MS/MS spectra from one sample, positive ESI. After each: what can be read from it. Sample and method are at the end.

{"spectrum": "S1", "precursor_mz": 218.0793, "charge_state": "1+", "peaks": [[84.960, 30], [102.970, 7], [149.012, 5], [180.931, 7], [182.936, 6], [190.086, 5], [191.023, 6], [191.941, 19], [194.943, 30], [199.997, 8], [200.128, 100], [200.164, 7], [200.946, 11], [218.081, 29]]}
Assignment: Unknown. It comes off at 0.5 min.

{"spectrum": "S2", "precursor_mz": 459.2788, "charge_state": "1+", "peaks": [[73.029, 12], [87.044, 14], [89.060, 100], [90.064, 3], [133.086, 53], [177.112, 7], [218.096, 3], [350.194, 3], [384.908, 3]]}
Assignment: [M+H]+ of C20H42O11: decaethylene glycol, OCCOCCOCCOCCOCCOCCOCCOCCOCCOCCO. Likely class: Organooxygen compounds. (p = 0.92). It comes off at 0.6 min.
Peak formulas, by exact mass: m/z 177.112 C8H17O4+ (*CCOCCOCCOCCO) | m/z 133.086 C6H13O3+ (*CCOCCOCCO) | m/z 89.060 C4H9O2+ (*CCOCCO) | m/z 87.044 C4H7O2+ | m/z 73.029 C3H5O2+
Candidates for C20H42O11 [M+H]+, with the chance of each: decaethylene glycol, OCCOCCOCCOCCOCCOCCOCCOCCOCCOCCO, p=92% | none of these, p=8%

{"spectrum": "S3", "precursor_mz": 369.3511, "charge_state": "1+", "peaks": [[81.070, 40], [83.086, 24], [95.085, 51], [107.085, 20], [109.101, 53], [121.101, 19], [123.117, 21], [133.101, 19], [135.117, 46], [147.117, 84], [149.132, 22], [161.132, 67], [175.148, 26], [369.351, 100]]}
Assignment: Ion formula C27H45+; adduct and structure open. Likely class: Steroids and steroid derivatives. (p = 1.00). It comes off at 0.7 min.
Peak formulas, by exact mass: m/z 369.351 C27H45+ (precursor) | m/z 175.148 C13H19+ | m/z 161.132 C12H17+ | m/z 149.132 C11H17+ | m/z 147.117 C11H15+ | m/z 135.117 C10H15+ | m/z 133.101 C10H13+ | m/z 123.117 C9H15+ | m/z 121.101 C9H13+ | m/z 109.101 C8H13+ | m/z 107.085 C8H11+ | m/z 95.085 C7H11+ | m/z 83.086 C6H11+ | m/z 81.070 C6H9+

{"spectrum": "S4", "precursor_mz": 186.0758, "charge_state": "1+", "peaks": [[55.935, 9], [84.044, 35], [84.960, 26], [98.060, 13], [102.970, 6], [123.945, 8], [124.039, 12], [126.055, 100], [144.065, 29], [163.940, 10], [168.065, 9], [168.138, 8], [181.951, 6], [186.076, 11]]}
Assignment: Ion formula C8H12NO4+; adduct and structure open. (p = 1.00). It comes off at 0.7 min.
Peak formulas, by exact mass: m/z 186.076 C8H12NO4+ (precursor) | m/z 168.065 C8H10NO3+ | m/z 144.065 C6H10NO3+ | m/z 126.055 C6H8NO2+ | m/z 124.039 C6H6NO2+ | m/z 98.060 C5H8NO+ | m/z 84.044 C4H6NO+
Candidates for C8H13NO5 [M+H-H2O]+, with the chance of each: CC(=O)NC1C2OCC(O2)C(O)C1O, p=17% | none of these, p=83%

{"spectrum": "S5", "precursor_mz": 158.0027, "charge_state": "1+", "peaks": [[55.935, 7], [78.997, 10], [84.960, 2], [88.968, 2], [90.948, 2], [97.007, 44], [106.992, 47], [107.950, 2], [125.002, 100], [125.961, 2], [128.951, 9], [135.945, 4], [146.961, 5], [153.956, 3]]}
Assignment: No confident match or formula. It comes off at 1.2 min.

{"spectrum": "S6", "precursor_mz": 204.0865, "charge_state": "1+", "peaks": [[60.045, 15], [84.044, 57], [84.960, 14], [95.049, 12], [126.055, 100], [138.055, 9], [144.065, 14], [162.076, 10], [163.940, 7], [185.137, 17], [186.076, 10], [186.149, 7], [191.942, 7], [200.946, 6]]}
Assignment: Ion formula C8H14NO5+; adduct and structure open. (p = 1.00). It comes off at 1.3 min.
Peak formulas, by exact mass: m/z 186.076 C8H12NO4+ | m/z 162.076 C6H12NO4+ | m/z 144.065 C6H10NO3+ | m/z 138.055 C7H8NO2+ | m/z 126.055 C6H8NO2+ | m/z 95.049 C6H7O+ | m/z 84.044 C4H6NO+ | m/z 60.045 C2H6NO+

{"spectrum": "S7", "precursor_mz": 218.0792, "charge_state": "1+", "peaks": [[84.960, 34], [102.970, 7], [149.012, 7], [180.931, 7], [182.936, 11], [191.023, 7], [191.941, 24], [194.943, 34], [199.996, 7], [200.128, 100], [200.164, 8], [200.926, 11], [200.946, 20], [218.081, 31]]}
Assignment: No confident match or formula. It comes off at 1.4 min.

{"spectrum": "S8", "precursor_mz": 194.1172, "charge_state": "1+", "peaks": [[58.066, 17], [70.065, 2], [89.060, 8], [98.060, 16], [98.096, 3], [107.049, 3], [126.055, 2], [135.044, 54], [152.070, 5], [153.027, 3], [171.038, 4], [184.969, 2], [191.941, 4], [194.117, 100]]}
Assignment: Ion formula C11H16NO2+; adduct and structure open. (p = 0.99). It comes off at 1.7 min.
Peak formulas, by exact mass: m/z 194.117 C11H16NO2+ (precursor) | m/z 152.070 C8H10NO2+ | m/z 135.044 C8H7O2+ | m/z 126.055 C6H8NO2+ | m/z 107.049 C7H7O+ | m/z 98.096 C6H12N+ | m/z 98.060 C5H8NO+ | m/z 70.065 C4H8N+ | m/z 58.066 C3H8N+
Candidates for C11H16NO2 [M]+, with the chance of each: C[N+](C)(C)CC(=O)c1ccc(O)cc1 (in silico), p=6% | (4-carboxyphenyl)methyl-trimethylazanium, C[N+](C)(C)Cc1ccc(C(=O)O)cc1, p=4% | none of these, p=90%

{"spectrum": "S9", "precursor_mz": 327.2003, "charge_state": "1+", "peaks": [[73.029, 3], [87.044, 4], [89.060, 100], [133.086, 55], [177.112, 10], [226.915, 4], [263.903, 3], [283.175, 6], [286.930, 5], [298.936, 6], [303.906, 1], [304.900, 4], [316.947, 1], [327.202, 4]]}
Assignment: [M+H]+ of C14H30O8: heptaethylene glycol, OCCOCCOCCOCCOCCOCCOCCO. Likely class: Organooxygen compounds. (p = 0.98). It comes off at 1.8 min.
Peak formulas, by exact mass: m/z 327.202 C14H31O8+ (precursor) | m/z 283.175 C12H27O7+ | m/z 177.112 C8H17O4+ (*CCOCCOCCOCCO) | m/z 133.086 C6H13O3+ (*CCOCCOCCO) | m/z 89.060 C4H9O2+ (*CCOCCO) | m/z 87.044 C4H7O2+
Candidates for C14H30O8 [M+H]+, with the chance of each: heptaethylene glycol, OCCOCCOCCOCCOCCOCCOCCO, p=98% | none of these, p=2%

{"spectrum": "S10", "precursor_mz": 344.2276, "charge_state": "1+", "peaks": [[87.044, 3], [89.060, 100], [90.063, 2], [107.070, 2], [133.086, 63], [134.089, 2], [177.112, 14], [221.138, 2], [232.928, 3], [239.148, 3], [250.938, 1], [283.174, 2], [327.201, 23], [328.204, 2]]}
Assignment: [M+NH4]+ of C14H30O8: heptaethylene glycol, OCCOCCOCCOCCOCCOCCOCCO. Likely class: Organooxygen compounds. (p = 0.96). It comes off at 1.9 min.
Peak formulas, by exact mass: m/z 327.201 C14H31O8+ | m/z 177.112 C8H17O4+ (*CCOCCOCCOCCO) | m/z 133.086 C6H13O3+ (*CCOCCOCCO) | m/z 89.060 C4H9O2+ (*CCOCCO)
Candidates for C14H30O8 [M+NH4]+, with the chance of each: heptaethylene glycol, OCCOCCOCCOCCOCCOCCOCCO, p=96% | none of these, p=4%

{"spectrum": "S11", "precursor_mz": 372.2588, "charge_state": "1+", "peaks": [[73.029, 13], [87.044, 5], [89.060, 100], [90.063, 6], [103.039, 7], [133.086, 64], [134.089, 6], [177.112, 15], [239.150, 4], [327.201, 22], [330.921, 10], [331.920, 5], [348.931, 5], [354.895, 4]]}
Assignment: C16H38NO8+; most likely C16H34O8 as [M+NH4]+. No structure assigned. Likely class: Organooxygen compounds. (p = 0.96). It comes off at 1.9 min.
Peak formulas, by exact mass: m/z 327.201 C14H31O8+ | m/z 239.150 C10H23O6+ | m/z 177.112 C8H17O4+ | m/z 133.086 C6H13O3+ | m/z 103.039 C4H7O3+ | m/z 89.060 C4H9O2+ | m/z 87.044 C4H7O2+ | m/z 73.029 C3H5O2+
Candidates for C16H34O8 [M+NH4]+, with the chance of each: CCOCCOCCOCCOCCOCCOCCOCCO, p=30% | none of these, p=70%

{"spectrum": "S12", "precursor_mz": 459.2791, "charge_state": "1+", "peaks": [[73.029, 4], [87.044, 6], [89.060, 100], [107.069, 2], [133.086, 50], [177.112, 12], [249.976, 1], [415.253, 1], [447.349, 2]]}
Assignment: [M+H]+ of C20H42O11: decaethylene glycol, OCCOCCOCCOCCOCCOCCOCCOCCOCCOCCO. Likely class: Organooxygen compounds. (p = 0.92). It comes off at 1.9 min.
Peak formulas, by exact mass: m/z 177.112 C8H17O4+ (*CCOCCOCCOCCO) | m/z 133.086 C6H13O3+ (*CCOCCOCCO) | m/z 89.060 C4H9O2+ (*CCOCCO) | m/z 87.044 C4H7O2+
Candidates for C20H42O11 [M+H]+, with the chance of each: decaethylene glycol, OCCOCCOCCOCCOCCOCCOCCOCCOCCOCCO, p=92% | none of these, p=8%

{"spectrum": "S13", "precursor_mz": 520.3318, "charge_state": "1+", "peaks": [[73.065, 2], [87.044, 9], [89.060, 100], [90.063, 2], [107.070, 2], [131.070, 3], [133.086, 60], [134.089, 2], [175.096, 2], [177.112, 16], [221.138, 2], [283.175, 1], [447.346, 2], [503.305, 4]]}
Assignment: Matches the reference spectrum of undecaethylene glycol. Formula C22H46O12, ion [M+NH4]+, structure OCCOCCOCCOCCOCCOCCOCCOCCOCCOCCOCCO. Class: Organic oxygen compounds / Organooxygen compounds. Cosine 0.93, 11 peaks. It comes off at 2.0 min.
Peak formulas, by exact mass: m/z 503.305 C22H47O12+ | m/z 221.138 C10H21O5+ (*CCOCCOCCOCCOCCO) | m/z 177.112 C8H17O4+ (*CCOCCOCCOCCO) | m/z 175.096 C8H15O4+ | m/z 133.086 C6H13O3+ (*CCOCCOCCO) | m/z 131.070 C6H11O3+ | m/z 89.060 C4H9O2+ (*CCOCCO) | m/z 87.044 C4H7O2+ | m/z 73.065 C4H9O+

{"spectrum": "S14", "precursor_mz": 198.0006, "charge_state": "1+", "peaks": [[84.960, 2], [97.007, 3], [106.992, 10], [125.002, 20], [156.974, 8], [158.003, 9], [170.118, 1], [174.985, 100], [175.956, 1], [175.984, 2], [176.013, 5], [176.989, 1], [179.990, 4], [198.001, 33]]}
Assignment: Unknown. It comes off at 2.0 min.

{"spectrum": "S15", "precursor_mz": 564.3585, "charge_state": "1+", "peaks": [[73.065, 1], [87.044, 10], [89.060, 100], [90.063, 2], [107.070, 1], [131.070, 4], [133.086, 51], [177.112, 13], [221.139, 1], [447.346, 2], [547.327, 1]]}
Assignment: Putatively dodecaethylene glycol (C24H50O13, [M+NH4]+): OCCOCCOCCOCCOCCOCCOCCOCCOCCOCCOCCOCCO Stereochemistry is not determined. (Organic oxygen compounds / Organooxygen compounds). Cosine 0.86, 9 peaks. It comes off at 2.0 min.
Peak formulas, by exact mass: m/z 221.139 C10H21O5+ (*CCOCCOCCOCCOCCO) | m/z 177.112 C8H17O4+ (*CCOCCOCCOCCO) | m/z 133.086 C6H13O3+ (*CCOCCOCCO) | m/z 131.070 C6H11O3+ | m/z 89.060 C4H9O2+ (*CCOCCO) | m/z 87.044 C4H7O2+ | m/z 73.065 C4H9O+

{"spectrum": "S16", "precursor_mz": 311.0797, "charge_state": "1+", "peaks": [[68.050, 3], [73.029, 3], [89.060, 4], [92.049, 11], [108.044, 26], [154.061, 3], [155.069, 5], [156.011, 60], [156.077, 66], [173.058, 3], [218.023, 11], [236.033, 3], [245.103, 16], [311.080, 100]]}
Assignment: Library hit: Sulfadimethoxine; C12H14N4O4S; [M+H]+; COc1cc(NS(=O)(=O)c2ccc(N)cc2)nc(OC)n1. No standard was run, so an isomer is possible. Compound class: Benzene and substituted derivatives. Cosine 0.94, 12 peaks. It comes off at 2.1 min.
Peak formulas, by exact mass: m/z 311.080 C12H15N4O4S+ (precursor) | m/z 245.103 C12H13N4O2+ | m/z 218.023 C6H8N3O4S+ (*S(=O)(=O)Nc1cc(OC)nc(OC)n1) | m/z 156.077 C6H10N3O2+ (*Nc1cc(OC)nc(OC)n1) | m/z 156.011 C6H6NO2S+ (*S(=O)(=O)c1ccc(N)cc1) | m/z 154.061 C6H8N3O2+ (*Nc1cc(OC)nc(OC)n1) | m/z 108.044 C6H6NO+ | m/z 92.049 C6H6N+ (*c1ccc(N)cc1)

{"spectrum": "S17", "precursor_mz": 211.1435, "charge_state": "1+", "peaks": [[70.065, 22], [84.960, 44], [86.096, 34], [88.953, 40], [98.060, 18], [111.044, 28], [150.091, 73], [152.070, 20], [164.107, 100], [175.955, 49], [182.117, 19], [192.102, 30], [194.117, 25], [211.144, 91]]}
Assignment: C11H19N2O2+; most likely C11H15NO2 as [M+NH4]+. No structure assigned. (p = 0.95). It comes off at 2.2 min.
Peak formulas, by exact mass: m/z 211.144 C11H19N2O2+ (precursor) | m/z 194.117 C11H16NO2+ | m/z 182.117 C10H16NO2+ | m/z 164.107 C10H14NO+ | m/z 152.070 C8H10NO2+ | m/z 150.091 C9H12NO+ | m/z 111.044 C6H7O2+ | m/z 98.060 C5H8NO+ | m/z 86.096 C5H12N+ | m/z 70.065 C4H8N+

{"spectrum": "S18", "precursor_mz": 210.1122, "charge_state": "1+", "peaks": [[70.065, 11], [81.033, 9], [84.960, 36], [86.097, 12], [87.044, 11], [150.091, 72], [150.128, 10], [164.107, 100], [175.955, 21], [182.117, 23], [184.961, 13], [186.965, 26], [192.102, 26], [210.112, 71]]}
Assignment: Ion formula C11H16NO3+; adduct and structure open. (p = 0.99). It comes off at 2.2 min.
Peak formulas, by exact mass: m/z 210.112 C11H16NO3+ (precursor) | m/z 192.102 C11H14NO2+ | m/z 182.117 C10H16NO2+ | m/z 164.107 C10H14NO+ | m/z 150.091 C9H12NO+ | m/z 87.044 C4H7O2+ | m/z 86.097 C5H12N+ | m/z 81.033 C5H5O+ | m/z 70.065 C4H8N+

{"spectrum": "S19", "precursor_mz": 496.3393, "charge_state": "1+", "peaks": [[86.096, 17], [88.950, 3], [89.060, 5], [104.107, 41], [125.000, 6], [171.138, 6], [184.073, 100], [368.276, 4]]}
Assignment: LPC 16:0, C24H50NO7P, [M+H]+; lysophosphatidylcholine by its class-specific fragments. It comes off at 2.3 min.
Peak formulas, by exact mass: m/z 184.073 C5H15NO4P+ | m/z 171.138 C10H19O2+ | m/z 125.000 C2H6O4P+ | m/z 104.107 C5H14NO+ | m/z 86.096 C5H12N+

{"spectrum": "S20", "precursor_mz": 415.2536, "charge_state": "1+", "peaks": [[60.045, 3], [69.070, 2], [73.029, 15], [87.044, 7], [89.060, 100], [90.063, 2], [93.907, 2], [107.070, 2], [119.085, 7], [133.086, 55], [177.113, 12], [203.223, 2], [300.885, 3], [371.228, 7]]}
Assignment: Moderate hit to Nonaethylene glycol, OCCOCCOCCOCCOCCOCCOCCOCCOCCO; C18H38O10 as [M+H]+. The formula is firmer than the structure. Belongs to Organooxygen compounds. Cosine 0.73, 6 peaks. It comes off at 2.4 min.
Peak formulas, by exact mass: m/z 371.228 C16H35O9+ | m/z 177.113 C8H17O4+ | m/z 133.086 C6H13O3+ | m/z 107.070 C4H11O3+ | m/z 89.060 C4H9O2+ | m/z 87.044 C4H7O2+

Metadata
Acquired on: Q Exactive
Study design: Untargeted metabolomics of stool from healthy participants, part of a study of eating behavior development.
Method: C18 RP-UHPLC, Q Exactive, positive mode
Run type: blank
Study: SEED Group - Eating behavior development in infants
